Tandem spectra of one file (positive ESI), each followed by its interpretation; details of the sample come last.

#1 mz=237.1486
strong (>30%): 191.1429 [C13H19O+ (loss of CH2O2)] 219.1380 [C14H19O2+ (loss of H2O)]
medium (5-30%): 237.1470 [C14H21O3+ (precursor)] 109.0649 [C7H9O+] 173.1323 [C13H17+ (loss of CH2O2 + H2O)] 135.0803 [C9H11O+] 193.1588 [C13H21O+ (loss of CO2)] 83.0491 [C5H7O+] 201.1261 137.0956 [C9H13O+]
weak (<5%): 133.1014 [C10H13+] 203.9376 121.1007 [C9H13+] 213.9209 163.1474 [C12H19+ (loss of C2H2O3)] 111.0801 [C7H11O+] 205.8254
Interpretation: C14H21O3+; most likely C14H20O3 as [M+H]+. No structure assigned. Eluted at 327 s.

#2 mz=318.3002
strong (>30%): 318.3004 [C18H40NO3+ (precursor)] 270.2787 [C17H36NO+ (loss of CH4O2)]
medium (5-30%): 88.0756 [C4H10NO+] 74.0604 [C3H8NO+]
weak (<5%): 118.0857 [C5H12NO2+] 122.0807 [C4H12NO3+] 110.0725 72.8876 171.8366 270.1227 274.1339
Interpretation: Ion formula C18H40NO3+; adduct and structure open. Eluted at 343 s.
Ranked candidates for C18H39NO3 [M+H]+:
- 0.27 N,N-bis(2-hydroxyethyl)tetradecan-1-amine oxide, CCCCCCCCCCCCCC[N+]([O-])(CCO)CCO
- 0.73 none of these

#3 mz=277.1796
strong (>30%): 147.0439 [C9H7O2+] 165.0547 [C9H9O3+] 221.1174 [C13H17O3+ (loss of C4H8)]
medium (5-30%): 203.1066 [C13H15O2+ (loss of C4H10O)] 277.1786 [C17H25O3+ (precursor)] 119.0493 [C8H7O+]
weak (<5%): 98.8602
Interpretation: Ion formula C17H25O3+; adduct and structure open. Class: Cinnamic acids and derivatives. Eluted at 404 s.

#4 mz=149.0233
strong (>30%): 149.0233 [C8H5O3+ (precursor)]
medium (5-30%): 121.0285 [C7H5O2+ (loss of CO)] 121.0379 111.0444
weak (<5%): 107.9603
Interpretation: Ion formula C8H5O3+; adduct and structure open. Eluted at 341 s.

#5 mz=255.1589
strong (>30%): 195.1377 [C12H19O2+ (loss of C2H4O2)]
medium (5-30%): 109.1010 [C8H13+] 149.1324 [C11H17+] 139.0753 [C8H11O2+] 151.1479 [C11H19+] 167.1427 [C11H19O+ (loss of C3H4O3)] 255.1582 [C14H23O4+ (precursor)] 95.0855 [C7H11+] 137.0958 [C9H13O+] 125.0964 [C8H13O+] 111.0801 [C7H11O+] 135.0806 [C9H11O+]
weak (<5%): 107.0855 [C8H11+] 153.0912 193.1583
Interpretation: Ion formula C14H23O4+; adduct and structure open. Eluted at 313 s.

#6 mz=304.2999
strong (>30%): 304.2998 [C21H38N+ (precursor)] 91.0542 [C7H7+]
medium (5-30%): 212.2369 [C14H30N+ (loss of C7H8)]
Interpretation: Ion formula C21H38N+; adduct and structure open. Class: Benzene and substituted derivatives. Eluted at 389 s.

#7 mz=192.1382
strong (>30%): 119.0491 [C8H7O+ (loss of C4H11N)] 192.1382 [C12H18NO+ (precursor)]
medium (5-30%): 128.0191 133.0645 [C9H9O+ (loss of C3H9N)] 107.9603 109.0643 [C7H9O+ (loss of C5H9N)]
weak (<5%): 75.0642 91.0546 [C7H7+] 104.1407 127.9894 93.0053
Interpretation: Ion formula C12H18NO+; adduct and structure open. Class: Benzene and substituted derivatives. Eluted at 298 s.

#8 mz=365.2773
strong (>30%): 365.2771 [C19H38N2NaO3+ (precursor)] 307.2721 [C17H36N2NaO+ (loss of C2H2O2)] 126.0524 [C4H9NNaO2+] 262.2134 [C15H29NNaO+]
medium (5-30%): 240.2318 [C15H30NO+] 146.9818
weak (<5%): 265.0789 175.9467 196.0125
Interpretation: Lauramidopropyl betaine, CCCCCCCCCCCC(=O)NCCC[N+](C)(C)CC(=O)[O-] or a close isomer (C19H38N2O3, [M+Na]+). Class: Carboxylic acids and derivatives. Eluted at 303 s.
Ranked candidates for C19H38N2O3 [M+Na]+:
- 0.94 Lauramidopropyl betaine, CCCCCCCCCCCC(=O)NCCC[N+](C)(C)CC(=O)[O-]
- 0.06 none of these

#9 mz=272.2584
strong (>30%): 254.2477 [C16H32NO+ (loss of H2O)] 272.2583 [C16H34NO2+ (precursor)]
medium (5-30%): 100.0756 [C5H10NO+] 86.0601 [C4H8NO+]
Interpretation: C16H34NO2+; most likely C16H33NO2 as [M+H]+. No structure assigned. Eluted at 305 s.
Ranked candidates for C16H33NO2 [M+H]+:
- 0.11 CCCCCCCCCCCCN1CCOC(O)C1 (in silico)
- 0.89 none of these

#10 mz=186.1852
strong (>30%): 186.1851 [C11H24NO+ (precursor)] 116.1070 [C6H14NO+ (loss of C5H10)]
medium (5-30%): 71.0858 [C5H11+] 84.9598 118.9672
weak (<5%): 122.9645 117.9602 169.9734
Interpretation: C11H24NO+; most likely C11H23NO as [M+H]+. No structure assigned. Eluted at 378 s.
Ranked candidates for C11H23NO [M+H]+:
- 0.12 CCC(C)CNC(=O)C(C)C(C)C (in silico)
- 0.08 N-[(2S)-2-methylbutyl]hexanamide, CCCCCC(=O)NCC(C)CC
- 0.08 3-methyl-N-(2-methylbutyl)pentanamide, CCC(C)CNC(=O)CC(C)CC
- 0.07 N-pentylhexanamide, CCCCCNC(=O)CCCCC
- 0.65 none of these

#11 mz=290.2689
strong (>30%): 290.2688 [C16H36NO3+ (precursor)] 242.2477 [C15H32NO+ (loss of CH4O2)]
medium (5-30%): 88.0757 [C4H10NO+] 74.0603 [C3H8NO+] 122.0810 [C4H12NO3+] 118.0862 [C5H12NO2+]
weak (<5%): 71.0859 [C5H11+] 272.2581 [C16H34NO2+ (loss of H2O)]
Interpretation: Best ion formula, uncertain: C16H36NO3+. Eluted at 300 s.

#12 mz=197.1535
strong (>30%): 141.0909 [C8H13O2+ (loss of C4H8)] 197.1534 [C12H21O2+ (precursor)]
medium (5-30%): 115.9641 95.0856 [C7H11+] 83.0493 [C5H7O+] 133.9744
weak (<5%): 127.0753 [C7H11O2+ (loss of C5H10)] 113.9636
Interpretation: C12H21O2+; most likely C12H20O2 as [M+H]+. No structure assigned. Eluted at 390 s.
Ranked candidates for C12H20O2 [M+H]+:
- 0.11 2-tert-butyl-5,5-dimethylcyclohexane-1,3-dione, CC1(C)CC(=O)C(C(C)(C)C)C(=O)C1
- 0.89 none of these

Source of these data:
Acquired on: Q Exactive
Run type: standard
Method: Q Exactive, Scherzo column
Title: Fungal symbiont annotation validation
